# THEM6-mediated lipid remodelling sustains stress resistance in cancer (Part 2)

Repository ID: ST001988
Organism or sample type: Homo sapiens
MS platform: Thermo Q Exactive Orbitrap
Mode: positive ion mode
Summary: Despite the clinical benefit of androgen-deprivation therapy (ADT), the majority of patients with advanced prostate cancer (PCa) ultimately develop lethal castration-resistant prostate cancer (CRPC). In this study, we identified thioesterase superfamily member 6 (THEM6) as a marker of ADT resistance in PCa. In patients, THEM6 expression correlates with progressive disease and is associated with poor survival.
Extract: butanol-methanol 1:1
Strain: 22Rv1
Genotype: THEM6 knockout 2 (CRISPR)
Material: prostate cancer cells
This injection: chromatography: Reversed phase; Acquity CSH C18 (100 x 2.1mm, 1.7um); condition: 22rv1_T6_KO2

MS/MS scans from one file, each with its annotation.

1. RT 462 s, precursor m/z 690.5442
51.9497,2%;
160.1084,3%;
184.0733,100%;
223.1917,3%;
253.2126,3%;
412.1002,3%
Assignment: [M+H]+ of PC O-30:1, C38H76NO7P (rule-based lipid annotation).
Peaks: 184.0733 = C5H15NO4P+

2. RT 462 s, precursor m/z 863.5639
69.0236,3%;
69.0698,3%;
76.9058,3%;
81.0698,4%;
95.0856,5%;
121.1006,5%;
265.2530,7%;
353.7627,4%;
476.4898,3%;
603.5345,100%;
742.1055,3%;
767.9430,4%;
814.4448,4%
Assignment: C45H84O13P+; most likely C45H83O13P as [M+H]+. No structure assigned. Estimated probability 0.96.
Peaks: 603.5345 = C39H71O4+ | 265.2530 = C18H33O+ | 121.1006 = C9H13+ | 95.0856 = C7H11+

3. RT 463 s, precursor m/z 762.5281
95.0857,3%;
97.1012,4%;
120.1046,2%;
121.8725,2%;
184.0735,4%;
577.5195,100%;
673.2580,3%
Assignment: Fragments are those of a phosphatidylserine. Mass fits PS 34:1, C40H76NO10P, as [M+H]+.
Peaks: 577.5195 = C37H69O4+

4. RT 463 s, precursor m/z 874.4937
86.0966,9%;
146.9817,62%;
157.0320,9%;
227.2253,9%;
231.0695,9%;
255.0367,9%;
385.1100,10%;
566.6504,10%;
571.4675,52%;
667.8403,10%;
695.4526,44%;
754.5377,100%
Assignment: No annotation.

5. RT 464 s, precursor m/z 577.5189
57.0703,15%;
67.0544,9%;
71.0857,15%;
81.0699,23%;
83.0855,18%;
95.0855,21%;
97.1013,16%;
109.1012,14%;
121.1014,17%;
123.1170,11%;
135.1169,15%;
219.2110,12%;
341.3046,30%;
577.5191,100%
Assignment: The ion is C37H69O4+. Estimated probability 1.00.
Peaks: 577.5191 = C37H69O4+ (precursor) | 341.3046 = C21H41O3+ | 219.2110 = C16H27+ | 135.1169 = C10H15+ | 123.1170 = C9H15+ | 121.1014 = C9H13+ | 109.1012 = C8H13+ | 97.1013 = C7H13+ | 95.0855 = C7H11+ | 83.0855 = C6H11+ | 81.0699 = C6H9+ | 71.0857 = C5H11+ | 67.0544 = C5H7+ | 57.0703 = C4H9+

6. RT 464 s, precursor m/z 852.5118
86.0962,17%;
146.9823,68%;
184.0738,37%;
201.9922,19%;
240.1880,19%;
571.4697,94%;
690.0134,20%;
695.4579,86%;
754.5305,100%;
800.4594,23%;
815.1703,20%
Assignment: No annotation.

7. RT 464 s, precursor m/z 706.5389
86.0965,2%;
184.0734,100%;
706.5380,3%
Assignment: [M+H]+ of PC 30:0, C38H76NO8P. Estimated probability 0.90.
Peaks: 706.5380 = C38H77NO8P+ (precursor) | 184.0734 = C5H15NO4P+

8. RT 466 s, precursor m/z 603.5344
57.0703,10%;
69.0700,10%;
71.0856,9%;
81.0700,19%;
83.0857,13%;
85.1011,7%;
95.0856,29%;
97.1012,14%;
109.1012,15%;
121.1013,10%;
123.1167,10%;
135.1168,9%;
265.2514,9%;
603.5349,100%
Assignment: The ion is C39H71O4+. Likely class: Glycerolipids. Estimated probability 1.00.
Peaks: 603.5349 = C39H71O4+ (precursor) | 135.1168 = C10H15+ | 123.1167 = C9H15+ | 121.1013 = C9H13+ | 109.1012 = C8H13+ | 97.1012 = C7H13+ | 95.0856 = C7H11+ | 85.1011 = C6H13+ | 83.0857 = C6H11+ | 81.0700 = C6H9+ | 71.0856 = C5H11+ | 69.0700 = C5H9+ | 57.0703 = C4H9+

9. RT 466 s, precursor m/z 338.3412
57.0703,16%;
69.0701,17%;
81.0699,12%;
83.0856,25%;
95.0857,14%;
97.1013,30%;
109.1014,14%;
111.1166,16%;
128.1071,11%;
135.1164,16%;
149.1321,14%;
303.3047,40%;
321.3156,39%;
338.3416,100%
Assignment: C22H43NO, seen as [M+H]+: FA 22:1 amide.
Peaks: 338.3416 = C22H44NO+ (precursor) | 321.3156 = C22H41O+ | 303.3047 = C22H39+ | 149.1321 = C11H17+ | 135.1164 = C10H15+ | 128.1071 = C7H14NO+ | 111.1166 = C8H15+ | 109.1014 = C8H13+ | 97.1013 = C7H13+ | 95.0857 = C7H11+ | 83.0856 = C6H11+ | 81.0699 = C6H9+ | 69.0701 = C5H9+ | 57.0703 = C4H9+

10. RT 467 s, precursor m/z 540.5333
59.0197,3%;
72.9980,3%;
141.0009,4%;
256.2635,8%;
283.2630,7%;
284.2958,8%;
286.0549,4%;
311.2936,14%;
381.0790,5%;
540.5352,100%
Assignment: The ion is C34H70NO3+. Estimated probability 0.99.
Peaks: 540.5352 = C34H70NO3+ (precursor) | 311.2936 = C20H39O2+ | 284.2958 = C18H38NO+ | 283.2630 = C18H35O2+ | 256.2635 = C16H34NO+

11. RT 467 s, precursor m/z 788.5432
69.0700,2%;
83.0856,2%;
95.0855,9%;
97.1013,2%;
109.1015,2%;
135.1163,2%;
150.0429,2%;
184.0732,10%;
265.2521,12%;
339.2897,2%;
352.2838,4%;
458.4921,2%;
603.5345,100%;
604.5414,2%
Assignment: Level 3: PS 36:2 | C42H78NO10P | [M+H]+.
Peaks: 603.5345 = C39H71O4+ | 265.2521 = C18H33O+ | 95.0855 = C7H11+

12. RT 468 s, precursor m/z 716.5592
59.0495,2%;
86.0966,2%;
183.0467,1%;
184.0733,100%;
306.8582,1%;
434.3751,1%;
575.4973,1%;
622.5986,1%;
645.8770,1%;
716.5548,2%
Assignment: Level 3: PC O-32:2 | C40H78NO7P | [M+H]+.
Peaks: 716.5548 = C40H79NO7P+ (precursor) | 184.0733 = C5H15NO4P+

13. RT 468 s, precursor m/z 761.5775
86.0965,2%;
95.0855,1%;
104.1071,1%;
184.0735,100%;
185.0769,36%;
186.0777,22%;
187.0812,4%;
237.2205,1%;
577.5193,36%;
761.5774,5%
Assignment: Unassigned.

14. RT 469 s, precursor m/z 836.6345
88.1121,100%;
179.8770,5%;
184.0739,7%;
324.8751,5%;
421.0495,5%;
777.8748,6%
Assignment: Not annotated.

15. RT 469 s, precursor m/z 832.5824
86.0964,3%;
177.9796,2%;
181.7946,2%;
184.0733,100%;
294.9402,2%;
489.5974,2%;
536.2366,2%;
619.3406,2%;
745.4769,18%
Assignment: Lipid: PC 40:7 (C48H82NO8P, [M+H]+).
Peaks: 184.0733 = C5H15NO4P+

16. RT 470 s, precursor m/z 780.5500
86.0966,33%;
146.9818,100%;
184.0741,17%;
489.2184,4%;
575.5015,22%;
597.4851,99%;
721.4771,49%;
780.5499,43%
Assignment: C42H80NNaO8P+; most likely C42H80NO8P as [M+Na]+. No structure assigned. Estimated probability 0.99.
Peaks: 780.5499 = C42H80NNaO8P+ (precursor) | 721.4771 = C39H71NaO8P+ | 146.9818 = C2H5NaO4P+ | 86.0966 = C5H12N+

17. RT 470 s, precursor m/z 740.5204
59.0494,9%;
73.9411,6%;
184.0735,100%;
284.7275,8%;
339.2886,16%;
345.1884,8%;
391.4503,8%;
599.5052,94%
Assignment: The ion is C41H75NO8P+. Likely class: Glycerophospholipids. Estimated probability 1.00.
Peaks: 599.5052 = C39H67O4+ | 339.2886 = C21H39O3+ | 184.0735 = C5H15NO4P+ | 59.0494 = C3H7O+

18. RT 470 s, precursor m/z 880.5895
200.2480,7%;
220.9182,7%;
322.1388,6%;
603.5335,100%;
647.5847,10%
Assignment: [M+NH4]+ of PI 36:2, C45H83O13P (rule-based lipid annotation).
Peaks: 603.5335 = C39H71O4+

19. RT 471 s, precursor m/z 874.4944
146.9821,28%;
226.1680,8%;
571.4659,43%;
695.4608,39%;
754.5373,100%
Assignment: Not annotated.

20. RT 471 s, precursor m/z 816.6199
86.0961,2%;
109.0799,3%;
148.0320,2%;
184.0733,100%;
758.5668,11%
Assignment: Not annotated.
